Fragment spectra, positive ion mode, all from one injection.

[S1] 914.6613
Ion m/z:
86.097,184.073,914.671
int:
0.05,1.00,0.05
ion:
C5H12N+,C5H15NO4P+,precursor
Result: Level 3: PC 46:8 | C54H92NO8P | [M+H]+. Sum composition; the individual chains are not resolved. Eluted at 10.8 min. CE 25.

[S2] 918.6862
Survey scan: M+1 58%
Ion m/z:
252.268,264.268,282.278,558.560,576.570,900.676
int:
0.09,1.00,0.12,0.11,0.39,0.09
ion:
C17H34N+,C18H34N+,C18H36NO+,C38H72NO+,C38H74NO2+,C50H94NO12+ (H2O lost)
Result: C50H96NO13+; most likely C50H95NO13 as [M+H]+. No structure assigned. Class: Sphingolipids. (p = 0.99). Eluted at 10.8 min. CE 25.

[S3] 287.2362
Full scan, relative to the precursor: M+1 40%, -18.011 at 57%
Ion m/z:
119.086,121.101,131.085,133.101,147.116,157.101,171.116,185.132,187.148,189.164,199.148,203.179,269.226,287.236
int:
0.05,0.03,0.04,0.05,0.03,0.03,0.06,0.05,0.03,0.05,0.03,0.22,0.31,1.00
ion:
C9H11+ (C11H20O lost),C9H13+ (C11H18O lost),C10H11+ (C10H20O lost),C10H13+ (C10H18O lost),C11H15+ (C9H16O lost),C12H13+ (C8H18O lost),C13H15+ (C7H16O lost),C14H17+ (C6H14O lost),C14H19+ (C6H12O lost),C14H21+ (C6H10O lost),C15H19+ (C5H12O lost),C15H23+ (C5H8O lost),C20H29+ (H2O lost),precursor
Result: The ion is C20H31O+. May be an in-source fragment. (p = 1.00). Eluted at 10.8 min. CE 25.

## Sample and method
Organism or sample type: Mus musculus
Acquired on: Thermo Q Exactive Plus Orbitrap
Run details: method: positive mode, reversed phase C18; material: liver; treatment: 24 h fasting, no NAC; genotype: wild type; chromatography: Reversed phase; ACQUITY UPLC CSH C18 (100 x 2.1mm,1.7um)
Study: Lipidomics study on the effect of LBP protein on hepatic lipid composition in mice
